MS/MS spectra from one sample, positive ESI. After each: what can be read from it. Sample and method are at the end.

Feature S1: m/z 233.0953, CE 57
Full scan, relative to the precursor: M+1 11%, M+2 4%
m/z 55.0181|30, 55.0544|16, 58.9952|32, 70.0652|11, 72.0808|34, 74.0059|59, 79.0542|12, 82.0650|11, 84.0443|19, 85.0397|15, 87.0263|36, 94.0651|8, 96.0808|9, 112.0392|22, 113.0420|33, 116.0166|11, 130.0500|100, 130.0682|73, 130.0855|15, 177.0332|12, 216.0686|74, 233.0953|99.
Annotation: Ion C9H17N2O3S+, likely [M+H]+ of C9H16N2O3S; structure open. Likely class: Carboxylic acids and derivatives. Confidence 0.99. RT 166 s.
Peak assignments: 233.0953: C9H17N2O3S+ precursor | 216.0686: C9H14NO3S+ (loss of NH3) | 177.0332: C5H9N2O3S+ (loss of C4H8) | 130.0855: C6H12NO2+ (loss of C3H5NOS) | 130.0682: C6H12NS+ (loss of C3H5NO3) | 130.0500: C5H8NO3+ (loss of C4H9NS) | 116.0166: C4H6NOS+ (loss of C5H11NO2) | 113.0420: C6H9S+ (loss of C3H8N2O3) | 112.0392: C5H6NO2+ (loss of C4H11NOS) | 96.0808: C6H10N+ (loss of C3H7NO3S) | 94.0651: C6H8N+ (loss of C3H9NO3S) | 87.0263: C4H7S+ (loss of C5H10N2O3) | 85.0397: C3H5N2O+ (loss of C6H12O2S) | 84.0443: C4H6NO+ (loss of C5H11NO2S) | 82.0650: C5H8N+ (loss of C4H9NO3S) | 79.0542: C6H7+ (loss of C3H10N2O3S) | 74.0059: C2H4NS+ (loss of C7H13NO3) | 72.0808: C4H10N+ (loss of C5H7NO3S) | 70.0652: C4H8N+ (loss of C5H9NO3S) | 58.9952: C2H3S+ (loss of C7H14N2O3) | 55.0544: C4H7+ (loss of C5H10N2O3S) | 55.0181: C3H3O+ (loss of C6H14N2O2S)

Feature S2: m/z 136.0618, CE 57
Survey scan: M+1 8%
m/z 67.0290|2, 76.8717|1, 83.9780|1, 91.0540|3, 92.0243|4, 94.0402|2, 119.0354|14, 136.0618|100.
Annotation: Ion formula C5H6N5+; adduct and structure open. Likely class: Imidazopyrimidines. Confidence 1.00. RT 166 s.
Peak assignments: 136.0618: C5H6N5+ precursor | 119.0354: C5H3N4+ (loss of NH3) | 94.0402: C4H4N3+ (loss of CH2N2) | 92.0243: C4H2N3+ (loss of CH4N2) | 67.0290: C3H3N2+ (loss of C2H3N3)

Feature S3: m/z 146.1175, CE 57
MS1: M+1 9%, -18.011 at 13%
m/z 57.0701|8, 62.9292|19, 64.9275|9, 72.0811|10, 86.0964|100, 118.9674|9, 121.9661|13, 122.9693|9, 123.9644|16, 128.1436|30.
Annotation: Ion formula C7H16NO2+; adduct and structure open. Likely class: Carboxylic acids and derivatives. Confidence 1.00. RT 167 s.
Peak assignments: 86.0964: C5H12N+ (loss of C2H4O2) | 72.0811: C4H10N+ (loss of C3H6O2) | 57.0701: C4H9+ (loss of C3H7NO2)

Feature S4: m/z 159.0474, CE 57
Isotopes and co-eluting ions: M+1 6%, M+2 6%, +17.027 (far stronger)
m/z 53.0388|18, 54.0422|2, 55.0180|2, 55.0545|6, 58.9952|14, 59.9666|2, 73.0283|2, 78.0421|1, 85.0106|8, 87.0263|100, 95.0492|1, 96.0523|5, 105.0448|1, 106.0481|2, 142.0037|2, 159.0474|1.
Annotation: Ion formula C7H11O2S+; adduct and structure open. Confidence 0.95. RT 167 s.
Peak assignments: 159.0474: C7H11O2S+ precursor | 87.0263: C4H7S+ (loss of C3H4O2) | 85.0106: C4H5S+ (loss of C3H6O2) | 58.9952: C2H3S+ (loss of C5H8O2) | 55.0545: C4H7+ (loss of C3H4O2S) | 53.0388: C4H5+ (loss of C3H6O2S)

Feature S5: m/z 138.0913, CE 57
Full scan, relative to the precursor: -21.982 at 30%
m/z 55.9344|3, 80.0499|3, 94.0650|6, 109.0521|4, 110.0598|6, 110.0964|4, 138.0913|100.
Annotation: Ion C8H12NO+, likely [M+H]+ of C8H11NO; structure open. Confidence 0.92. RT 168 s.
Chance of each structure for C8H11NO [M+H]+: 7% 2,3,4,6-tetrahydro-1H-pyrano[3,4-b]pyridine, C1=C2CCCNC2=COC1 | 4% o-phenetidine, CCOc1ccccc1N | 89% something else
Peak assignments: 138.0913: C8H12NO+ precursor | 110.0964: C7H12N+ (loss of CO) | 110.0598: C6H8NO+ (loss of C2H4) | 109.0521: C6H7NO+• | 94.0650: C6H8N+ (loss of C2H4O) | 80.0499: C5H6N+ (loss of C3H6O)

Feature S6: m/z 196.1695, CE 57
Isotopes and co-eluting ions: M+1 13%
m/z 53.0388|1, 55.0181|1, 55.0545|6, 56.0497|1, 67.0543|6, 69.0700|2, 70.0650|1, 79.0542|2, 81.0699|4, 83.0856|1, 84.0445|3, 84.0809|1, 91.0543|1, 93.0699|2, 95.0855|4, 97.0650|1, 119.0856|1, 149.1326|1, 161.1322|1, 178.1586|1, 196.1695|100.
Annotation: Ion C12H22NO+, likely [M+H]+ of C12H21NO; structure open. Confidence 0.75. RT 168 s.
Chance of each structure for C12H21NO [M+H]+: 16% 5-[(E)-oct-1-enyl]pyrrolidin-2-one, CCCCCCC=CC1CCC(=O)N1 | 84% something else
Peak assignments: 196.1695: C12H22NO+ precursor | 178.1586: C12H20N+ (loss of H2O) | 161.1322: C12H17+ (loss of H2O + NH3) | 149.1326: C11H17+ (loss of CH5NO) | 119.0856: C9H11+ (loss of C3H11NO) | 97.0650: C6H9O+ (loss of C6H13N) | 95.0855: C7H11+ (loss of C5H11NO) | 93.0699: C7H9+ (loss of C5H13NO) | 91.0543: C7H7+ (loss of C5H15NO) | 84.0809: C5H10N+ (loss of C7H12O) | 84.0445: C4H6NO+ (loss of C8H16) | 83.0856: C6H11+ (loss of C6H11NO) | 81.0699: C6H9+ (loss of C6H13NO) | 79.0542: C6H7+ (loss of C6H15NO) | 70.0650: C4H8N+ (loss of C8H14O) | 69.0700: C5H9+ (loss of C7H13NO) | 67.0543: C5H7+ (loss of C7H15NO) | 56.0497: C3H6N+ (loss of C9H16O) | 55.0545: C4H7+ (loss of C8H15NO) | 55.0181: C3H3O+ (loss of C9H19N) | 53.0388: C4H5+ (loss of C8H17NO)

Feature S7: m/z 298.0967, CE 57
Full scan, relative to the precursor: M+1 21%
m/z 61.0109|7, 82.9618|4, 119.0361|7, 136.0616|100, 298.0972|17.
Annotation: Ion formula C11H16N5O3S+; adduct and structure open. Confidence 1.00. RT 168 s.
Chance of each structure for C11H15N5O3S [M+H]+: 7% 5'-methylthioadenosine, CSCC1OC(n2cnc3c(N)ncnc32)C(O)C1O | 3% 2-(6-aminopurin-9-yl)-5-(1-sulfanylethyl)oxolane-3,4-diol, CC(S)C1OC(n2cnc3c(N)ncnc32)C(O)C1O | 90% something else
Peak assignments: 298.0972: C11H16N5O3S+ precursor | 136.0616: C5H6N5+ (loss of C6H10O3S) | 61.0109: C2H5S+

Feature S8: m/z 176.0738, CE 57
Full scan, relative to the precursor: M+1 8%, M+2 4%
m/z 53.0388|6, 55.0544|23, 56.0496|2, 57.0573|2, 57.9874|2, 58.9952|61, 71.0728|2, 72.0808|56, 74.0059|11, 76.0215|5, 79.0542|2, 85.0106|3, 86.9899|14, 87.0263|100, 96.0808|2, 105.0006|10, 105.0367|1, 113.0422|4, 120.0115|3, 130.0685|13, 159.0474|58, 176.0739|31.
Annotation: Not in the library, but it fragments like S-allyl-L-cysteine (C=CCSCC(N)C(=O)O) offset by +14.0157 = +CH2. Likely C7H13NO2S, observed as [M+H]+. Most simply one more CH2 (methylated form or homolog), position undetermined. Treat the relationship as a lead only. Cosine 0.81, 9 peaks. RT 169 s.
Peak assignments: 176.0739: C7H14NO2S+ precursor | 159.0474: C7H11O2S+ (loss of NH3) | 130.0685: C6H12NS+ (loss of CH2O2) | 120.0115: C3H6NO2S+ (loss of C4H8) | 113.0422: C6H9S+ (loss of CH5NO2) | 87.0263: C4H7S+ (loss of C3H7NO2) | 86.9899: C3H3OS+ (loss of C4H11NO) | 79.0542: C6H7+ (loss of CH7NO2S) | 74.0059: C2H4NS+ (loss of C5H10O2) | 58.9952: C2H3S+ (loss of C5H11NO2) | 56.0496: C3H6N+ (loss of C4H8O2S) | 55.0544: C4H7+ (loss of C3H7NO2S)

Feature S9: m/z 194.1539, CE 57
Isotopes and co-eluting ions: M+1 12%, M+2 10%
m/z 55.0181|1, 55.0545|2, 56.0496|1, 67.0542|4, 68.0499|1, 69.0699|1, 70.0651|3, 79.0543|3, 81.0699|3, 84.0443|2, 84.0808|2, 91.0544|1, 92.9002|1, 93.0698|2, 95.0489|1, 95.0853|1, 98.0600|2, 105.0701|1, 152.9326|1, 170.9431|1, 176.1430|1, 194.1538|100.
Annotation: Ion C12H20NO+, likely [M+H]+ of C12H19NO; structure open. Confidence 0.86. RT 169 s.
Chance of each structure for C12H19NO [M+H]+: 15% 1-azatricyclo[7.3.1.05,13]tridecan-2-one, O=C1CCC2CCCC3CCCN1C32 | 6% 4-methyl-9-azatricyclo[7.3.0.03,5]dodecan-8-one, CC1C2CCC(=O)N3CCCC3CC12 | 5% C=CCC1CCCC(=O)N2CCCC12 | 74% something else
Peak assignments: 194.1538: C12H20NO+ precursor | 176.1430: C12H18N+ (loss of H2O) | 105.0701: C8H9+ (loss of C4H11NO) | 98.0600: C5H8NO+ (loss of C7H12) | 95.0853: C7H11+ (loss of C5H9NO) | 95.0489: C6H7O+ (loss of C6H13N) | 93.0698: C7H9+ (loss of C5H11NO) | 91.0544: C7H7+ (loss of C5H13NO) | 84.0808: C5H10N+ (loss of C7H10O) | 84.0443: C4H6NO+ (loss of C8H14) | 81.0699: C6H9+ (loss of C6H11NO) | 79.0543: C6H7+ (loss of C6H13NO) | 70.0651: C4H8N+ (loss of C8H12O) | 69.0699: C5H9+ (loss of C7H11NO) | 68.0499: C4H6N+ (loss of C8H14O) | 67.0542: C5H7+ (loss of C7H13NO) | 56.0496: C3H6N+ (loss of C9H14O) | 55.0545: C4H7+ (loss of C8H13NO) | 55.0181: C3H3O+ (loss of C9H17N)

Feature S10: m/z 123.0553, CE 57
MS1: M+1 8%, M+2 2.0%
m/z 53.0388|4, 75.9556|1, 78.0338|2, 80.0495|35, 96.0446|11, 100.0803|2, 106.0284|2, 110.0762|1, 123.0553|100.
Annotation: C6H6N2O, seen as [M+H]+. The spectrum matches Nicotinamide, N=C(O)c1cccnc1 (MSI level 2). Class: Pyridines and derivatives. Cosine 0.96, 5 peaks. RT 169 s.
Peak assignments: 123.0553: C6H7N2O+ precursor | 106.0284: C6H4NO+ (loss of NH3) | 96.0446: C5H6NO+ (loss of HCN) | 80.0495: C5H6N+ (loss of HNCO) | 78.0338: C5H4N+ (loss of CH3NO) | 53.0388: C4H5+ (loss of C2H2N2O)

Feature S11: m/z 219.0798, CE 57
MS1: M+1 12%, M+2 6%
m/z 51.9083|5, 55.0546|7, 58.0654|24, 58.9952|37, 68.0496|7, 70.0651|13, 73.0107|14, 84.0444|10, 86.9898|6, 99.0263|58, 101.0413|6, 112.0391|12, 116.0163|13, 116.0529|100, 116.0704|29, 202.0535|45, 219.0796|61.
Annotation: Ion C8H15N2O3S+, likely [M+H]+ of C8H14N2O3S; structure open. Likely class: Carboxylic acids and derivatives. Confidence 0.98. RT 169 s.
Chance of each structure for C8H14N2O3S [M+H]+: 11% CC1(C)NC(C(=O)NCC(=O)O)CS1 (in silico) | 5% C=CCSCC(N)C(=O)NCC(=O)O (in silico) | 84% something else
Peak assignments: 219.0796: C8H15N2O3S+ precursor | 202.0535: C8H12NO3S+ (loss of NH3) | 116.0704: C5H10NO2+ (loss of C3H5NOS) | 116.0529: C5H10NS+ (loss of C3H5NO3) | 116.0163: C4H6NOS+ (loss of C4H9NO2) | 112.0391: C5H6NO2+ (loss of C3H9NOS) | 101.0413: C5H9S+ (loss of C3H6N2O3) | 99.0263: C5H7S+ (loss of C3H8N2O3) | 86.9898: C3H3OS+ (loss of C5H12N2O2) | 84.0444: C4H6NO+ (loss of C4H9NO2S) | 73.0107: C3H5S+ (loss of C5H10N2O3) | 70.0651: C4H8N+ (loss of C4H7NO3S) | 68.0496: C4H6N+ (loss of C4H9NO3S) | 58.9952: C2H3S+ (loss of C6H12N2O3) | 58.0654: C3H8N+ (loss of C5H7NO3S) | 55.0546: C4H7+ (loss of C4H8N2O3S)

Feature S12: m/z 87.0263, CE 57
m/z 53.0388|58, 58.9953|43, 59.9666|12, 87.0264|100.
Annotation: Ion formula C4H7S+; adduct and structure open. Confidence 0.99. RT 170 s.
Peak assignments: 87.0264: C4H7S+ precursor | 58.9953: C2H3S+ (loss of C2H4) | 53.0388: C4H5+ (loss of H2S)

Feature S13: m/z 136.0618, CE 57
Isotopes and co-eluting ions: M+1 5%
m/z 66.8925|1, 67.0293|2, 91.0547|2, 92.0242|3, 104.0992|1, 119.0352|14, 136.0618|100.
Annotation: Ion formula C5H6N5+; adduct and structure open. Likely class: Imidazopyrimidines. Confidence 1.00. RT 171 s.
Peak assignments: 136.0618: C5H6N5+ precursor | 119.0352: C5H3N4+ (loss of NH3) | 92.0242: C4H2N3+ (loss of CH4N2) | 67.0293: C3H3N2+ (loss of C2H3N3)

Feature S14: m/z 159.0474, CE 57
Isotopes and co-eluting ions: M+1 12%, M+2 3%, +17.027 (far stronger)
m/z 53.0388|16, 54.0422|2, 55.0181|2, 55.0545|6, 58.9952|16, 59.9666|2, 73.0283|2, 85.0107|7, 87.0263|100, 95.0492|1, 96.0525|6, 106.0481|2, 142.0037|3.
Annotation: Ion formula C7H11O2S+; adduct and structure open. Confidence 0.95. RT 172 s.
Peak assignments: 87.0263: C4H7S+ (loss of C3H4O2) | 85.0107: C4H5S+ (loss of C3H6O2) | 58.9952: C2H3S+ (loss of C5H8O2) | 55.0545: C4H7+ (loss of C3H4O2S) | 53.0388: C4H5+ (loss of C3H6O2S)

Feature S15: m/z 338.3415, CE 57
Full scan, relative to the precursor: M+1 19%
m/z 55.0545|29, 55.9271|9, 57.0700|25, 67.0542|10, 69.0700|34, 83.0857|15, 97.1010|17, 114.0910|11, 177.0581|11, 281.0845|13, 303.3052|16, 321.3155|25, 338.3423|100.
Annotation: Ion formula C22H44NO+; adduct and structure open. Confidence 1.00. RT 172 s.
Peak assignments: 338.3423: C22H44NO+ precursor | 321.3155: C22H41O+ (loss of NH3) | 303.3052: C22H39+ (loss of H2O + NH3) | 114.0910: C6H12NO+ | 97.1010: C7H13+ | 83.0857: C6H11+ | 69.0700: C5H9+ | 67.0542: C5H7+ | 57.0700: C4H9+ | 55.0545: C4H7+

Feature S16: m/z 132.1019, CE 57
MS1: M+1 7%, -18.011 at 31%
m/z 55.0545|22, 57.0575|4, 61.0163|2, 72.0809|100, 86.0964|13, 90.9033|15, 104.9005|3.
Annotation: Ion C6H14NO2+, likely [M+H]+ of C6H13NO2; structure open. Confidence 1.00. RT 172 s.
Chance of each structure for C6H13NO2 [M+H]+: 46% Valine methyl ester, COC(=O)C(N)C(C)C | 4% beta-Homovaline, CC(C)C(N)CC(=O)O | 50% something else
Peak assignments: 86.0964: C5H12N+ (loss of CH2O2) | 72.0809: C4H10N+ (loss of C2H4O2) | 55.0545: C4H7+ (loss of C2H7NO2)

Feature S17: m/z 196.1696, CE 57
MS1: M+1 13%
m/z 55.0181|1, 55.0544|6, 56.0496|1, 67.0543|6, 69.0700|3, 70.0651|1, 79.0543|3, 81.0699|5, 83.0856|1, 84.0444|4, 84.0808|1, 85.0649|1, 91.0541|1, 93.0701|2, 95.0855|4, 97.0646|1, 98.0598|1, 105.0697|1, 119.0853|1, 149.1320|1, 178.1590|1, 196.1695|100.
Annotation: Ion C12H22NO+, likely [M+H]+ of C12H21NO; structure open. Confidence 0.75. RT 173 s.
Chance of each structure for C12H21NO [M+H]+: 16% 5-[(E)-oct-1-enyl]pyrrolidin-2-one, CCCCCCC=CC1CCC(=O)N1 | 84% something else
Peak assignments: 196.1695: C12H22NO+ precursor | 178.1590: C12H20N+ (loss of H2O) | 149.1320: C11H17+ (loss of CH5NO) | 119.0853: C9H11+ (loss of C3H11NO) | 105.0697: C8H9+ (loss of C4H13NO) | 98.0598: C5H8NO+ (loss of C7H14) | 97.0646: C6H9O+ (loss of C6H13N) | 95.0855: C7H11+ (loss of C5H11NO) | 93.0701: C7H9+ (loss of C5H13NO) | 91.0541: C7H7+ (loss of C5H15NO) | 85.0649: C5H9O+ (loss of C7H13N) | 84.0808: C5H10N+ (loss of C7H12O) | 84.0444: C4H6NO+ (loss of C8H16) | 83.0856: C6H11+ (loss of C6H11NO) | 81.0699: C6H9+ (loss of C6H13NO) | 79.0543: C6H7+ (loss of C6H15NO) | 70.0651: C4H8N+ (loss of C8H14O) | 69.0700: C5H9+ (loss of C7H13NO) | 67.0543: C5H7+ (loss of C7H15NO) | 56.0496: C3H6N+ (loss of C9H16O) | 55.0544: C4H7+ (loss of C8H15NO) | 55.0181: C3H3O+ (loss of C9H19N)

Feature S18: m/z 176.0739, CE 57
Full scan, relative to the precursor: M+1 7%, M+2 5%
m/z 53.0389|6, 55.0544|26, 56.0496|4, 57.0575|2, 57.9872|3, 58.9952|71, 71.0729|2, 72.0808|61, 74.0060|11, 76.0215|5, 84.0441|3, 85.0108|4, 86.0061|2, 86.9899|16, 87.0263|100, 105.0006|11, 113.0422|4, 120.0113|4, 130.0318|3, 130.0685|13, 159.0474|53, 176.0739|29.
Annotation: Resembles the [M+H]+ spectrum of S-allyl-L-cysteine (C=CCSCC(N)C(=O)O, m/z 162.0583); the precursor differs by +CH2. Formula C7H13NO2S, [M+H]+. Treat the relationship as a lead only. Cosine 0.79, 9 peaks. RT 173 s.
Peak assignments: 176.0739: C7H14NO2S+ precursor | 159.0474: C7H11O2S+ (loss of NH3) | 130.0685: C6H12NS+ (loss of CH2O2) | 120.0113: C3H6NO2S+ (loss of C4H8) | 113.0422: C6H9S+ (loss of CH5NO2) | 87.0263: C4H7S+ (loss of C3H7NO2) | 86.9899: C3H3OS+ (loss of C4H11NO) | 74.0060: C2H4NS+ (loss of C5H10O2) | 58.9952: C2H3S+ (loss of C5H11NO2) | 56.0496: C3H6N+ (loss of C4H8O2S) | 55.0544: C4H7+ (loss of C3H7NO2S)

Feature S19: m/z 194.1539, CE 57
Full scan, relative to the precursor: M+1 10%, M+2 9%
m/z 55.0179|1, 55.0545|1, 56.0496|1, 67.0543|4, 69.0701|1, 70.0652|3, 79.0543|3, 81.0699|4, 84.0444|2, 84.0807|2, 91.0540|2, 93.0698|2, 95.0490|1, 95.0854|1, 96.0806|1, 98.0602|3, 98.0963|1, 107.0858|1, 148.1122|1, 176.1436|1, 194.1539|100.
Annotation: Ion C12H20NO+, likely [M+H]+ of C12H19NO; structure open. Confidence 0.86. RT 173 s.
Chance of each structure for C12H19NO [M+H]+: 15% 1-azatricyclo[7.3.1.05,13]tridecan-2-one, O=C1CCC2CCCC3CCCN1C32 | 6% 4-methyl-9-azatricyclo[7.3.0.03,5]dodecan-8-one, CC1C2CCC(=O)N3CCCC3CC12 | 5% C=CCC1CCCC(=O)N2CCCC12 | 74% something else
Peak assignments: 194.1539: C12H20NO+ precursor | 176.1436: C12H18N+ (loss of H2O) | 148.1122: C10H14N+ (loss of C2H6O) | 107.0858: C8H11+ (loss of C4H9NO) | 98.0963: C6H12N+ (loss of C6H8O) | 98.0602: C5H8NO+ (loss of C7H12) | 96.0806: C6H10N+ (loss of C6H10O) | 95.0854: C7H11+ (loss of C5H9NO) | 95.0490: C6H7O+ (loss of C6H13N) | 93.0698: C7H9+ (loss of C5H11NO) | 91.0540: C7H7+ (loss of C5H13NO) | 84.0807: C5H10N+ (loss of C7H10O) | 84.0444: C4H6NO+ (loss of C8H14) | 81.0699: C6H9+ (loss of C6H11NO) | 79.0543: C6H7+ (loss of C6H13NO) | 70.0652: C4H8N+ (loss of C8H12O) | 69.0701: C5H9+ (loss of C7H11NO) | 67.0543: C5H7+ (loss of C7H13NO) | 56.0496: C3H6N+ (loss of C9H14O) | 55.0545: C4H7+ (loss of C8H13NO) | 55.0179: C3H3O+ (loss of C9H17N)

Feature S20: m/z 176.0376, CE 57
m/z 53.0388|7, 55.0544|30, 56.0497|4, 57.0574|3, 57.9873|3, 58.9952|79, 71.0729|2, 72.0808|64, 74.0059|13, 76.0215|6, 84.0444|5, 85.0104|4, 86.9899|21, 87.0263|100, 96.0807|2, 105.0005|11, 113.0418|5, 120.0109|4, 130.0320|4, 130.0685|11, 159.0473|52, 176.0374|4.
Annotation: Ion formula C6H10NO3S+; adduct and structure open. Likely class: Carboxylic acids and derivatives. Confidence 0.93. RT 174 s.
Chance of each structure: 26% 6-methyl-5-oxothiomorpholine-3-carboxylic acid, CC1SCC(C(=O)O)NC1=O as [M+H]+ | 4% 2-amino-3-(2-hydroxypropanoylsulfanyl)propanoic acid, CC(O)C(=O)SCC(N)C(=O)O as [M+H-H2O]+ | 4% CC(O)C1=NC(C(=O)O)CS1 as [M+H]+ | 3% 5-methyl-6-oxothiomorpholine-3-carboxylic acid, CC1NC(C(=O)O)CSC1=O as [M+H]+ | 63% something else
Peak assignments: 176.0374: C6H10NO3S+ precursor | 120.0109: C3H6NO2S+ (loss of C3H4O) | 105.0005: C3H5O2S+ (loss of C3H5NO) | 87.0263: C4H7S+ (loss of C2H3NO3) | 86.9899: C3H3OS+ (loss of C3H7NO2) | 84.0444: C4H6NO+ (loss of C2H4O2S) | 76.0215: C2H6NS+ (loss of C4H4O3) | 74.0059: C2H4NS+ (loss of C4H6O3) | 72.0808: C4H10N+ (loss of C2O3S) | 58.9952: C2H3S+ (loss of C4H7NO3) | 56.0497: C3H6N+ (loss of C3H4O3S) | 55.0544: C4H7+ (loss of C2H3NO3S) | 53.0388: C4H5+ (loss of C2H5NO3S)

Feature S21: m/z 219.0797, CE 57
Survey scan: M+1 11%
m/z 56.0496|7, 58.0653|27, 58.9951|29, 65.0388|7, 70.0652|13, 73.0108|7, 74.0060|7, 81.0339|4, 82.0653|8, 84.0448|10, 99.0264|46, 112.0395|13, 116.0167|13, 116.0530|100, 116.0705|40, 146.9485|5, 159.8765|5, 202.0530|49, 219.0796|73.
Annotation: Ion C8H15N2O3S+, likely [M+H]+ of C8H14N2O3S; structure open. Likely class: Carboxylic acids and derivatives. Confidence 0.98. RT 174 s.
Chance of each structure for C8H14N2O3S [M+H]+: 11% CC1(C)NC(C(=O)NCC(=O)O)CS1 (in silico) | 5% C=CCSCC(N)C(=O)NCC(=O)O (in silico) | 84% something else
Peak assignments: 219.0796: C8H15N2O3S+ precursor | 202.0530: C8H12NO3S+ (loss of NH3) | 116.0705: C5H10NO2+ (loss of C3H5NOS) | 116.0530: C5H10NS+ (loss of C3H5NO3) | 116.0167: C4H6NOS+ (loss of C4H9NO2) | 112.0395: C5H6NO2+ (loss of C3H9NOS) | 99.0264: C5H7S+ (loss of C3H8N2O3) | 84.0448: C4H6NO+ (loss of C4H9NO2S) | 82.0653: C5H8N+ (loss of C3H7NO3S) | 81.0339: C5H5O+ (loss of C3H10N2O2S) | 74.0060: C2H4NS+ (loss of C6H11NO3) | 73.0108: C3H5S+ (loss of C5H10N2O3) | 70.0652: C4H8N+ (loss of C4H7NO3S) | 65.0388: C5H5+ (loss of C3H10N2O3S) | 58.9951: C2H3S+ (loss of C6H12N2O3) | 58.0653: C3H8N+ (loss of C5H7NO3S) | 56.0496: C3H6N+ (loss of C5H9NO3S)

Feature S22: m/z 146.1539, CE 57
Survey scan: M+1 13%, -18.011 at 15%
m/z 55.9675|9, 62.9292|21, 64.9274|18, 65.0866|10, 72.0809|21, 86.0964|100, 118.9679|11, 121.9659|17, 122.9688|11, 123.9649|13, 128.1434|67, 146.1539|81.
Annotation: Ion C8H20NO+, likely [M+H]+ of C8H19NO; structure open. Likely class: Organonitrogen compounds. Confidence 0.98. RT 175 s.
Chance of each structure for C8H19NO [M+H]+: 7% N,N-dibutylhydroxylamine, CCCCN(O)CCCC | 5% 4-(butylamino)butan-2-ol, CCCCNCCC(C)O | 88% something else
Peak assignments: 146.1539: C8H20NO+ precursor | 128.1434: C8H18N+ (loss of H2O) | 86.0964: C5H12N+ (loss of C3H8O) | 72.0809: C4H10N+ (loss of C4H10O)

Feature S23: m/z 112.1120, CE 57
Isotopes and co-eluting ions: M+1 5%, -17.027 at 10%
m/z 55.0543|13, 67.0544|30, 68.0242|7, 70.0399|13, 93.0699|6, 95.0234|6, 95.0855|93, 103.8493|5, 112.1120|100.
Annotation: Ion formula C7H14N+; adduct and structure open. Confidence 1.00. RT 175 s.
Peak assignments: 112.1120: C7H14N+ precursor | 95.0855: C7H11+ (loss of NH3) | 67.0544: C5H7+ (loss of C2H7N) | 55.0543: C4H7+ (loss of C3H7N)

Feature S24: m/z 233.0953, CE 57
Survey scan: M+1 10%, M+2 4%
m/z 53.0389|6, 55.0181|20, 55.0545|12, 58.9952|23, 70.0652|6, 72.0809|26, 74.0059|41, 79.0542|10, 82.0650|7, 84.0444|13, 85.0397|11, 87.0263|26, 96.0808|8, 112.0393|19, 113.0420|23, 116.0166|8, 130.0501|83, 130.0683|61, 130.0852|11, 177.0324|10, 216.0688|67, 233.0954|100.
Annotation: Ion C9H17N2O3S+, likely [M+H]+ of C9H16N2O3S; structure open. Likely class: Carboxylic acids and derivatives. Confidence 0.99. RT 175 s.
Peak assignments: 233.0954: C9H17N2O3S+ precursor | 216.0688: C9H14NO3S+ (loss of NH3) | 177.0324: C5H9N2O3S+ (loss of C4H8) | 130.0683: C6H12NS+ (loss of C3H5NO3) | 130.0501: C5H8NO3+ (loss of C4H9NS) | 116.0166: C4H6NOS+ (loss of C5H11NO2) | 113.0420: C6H9S+ (loss of C3H8N2O3) | 112.0393: C5H6NO2+ (loss of C4H11NOS) | 96.0808: C6H10N+ (loss of C3H7NO3S) | 87.0263: C4H7S+ (loss of C5H10N2O3) | 85.0397: C3H5N2O+ (loss of C6H12O2S) | 84.0444: C4H6NO+ (loss of C5H11NO2S) | 82.0650: C5H8N+ (loss of C4H9NO3S) | 79.0542: C6H7+ (loss of C3H10N2O3S) | 74.0059: C2H4NS+ (loss of C7H13NO3) | 72.0809: C4H10N+ (loss of C5H7NO3S) | 70.0652: C4H8N+ (loss of C5H9NO3S) | 58.9952: C2H3S+ (loss of C7H14N2O3) | 55.0545: C4H7+ (loss of C5H10N2O3S) | 55.0181: C3H3O+ (loss of C6H14N2O2S) | 53.0389: C4H5+ (loss of C5H12N2O3S)

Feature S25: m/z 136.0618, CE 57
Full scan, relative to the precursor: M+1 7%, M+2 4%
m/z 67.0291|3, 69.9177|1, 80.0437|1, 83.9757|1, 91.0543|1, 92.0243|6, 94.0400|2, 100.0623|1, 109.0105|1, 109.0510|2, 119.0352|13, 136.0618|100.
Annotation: Ion formula C5H6N5+; adduct and structure open. Confidence 1.00. RT 175 s.
Peak assignments: 136.0618: C5H6N5+ precursor | 119.0352: C5H3N4+ (loss of NH3) | 109.0510: C4H5N4+ (loss of HCN) | 94.0400: C4H4N3+ (loss of CH2N2) | 92.0243: C4H2N3+ (loss of CH4N2) | 67.0291: C3H3N2+ (loss of C2H3N3)

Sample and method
Organism: Homo sapiens
Mass spectrometer: Thermo Q Exactive HF hybrid Orbitrap
Material: A549 cells
Treatment: mock infection (DMEM only)
Time: 4 days
Strain: A549
Sample: genotype: Human
Dataset: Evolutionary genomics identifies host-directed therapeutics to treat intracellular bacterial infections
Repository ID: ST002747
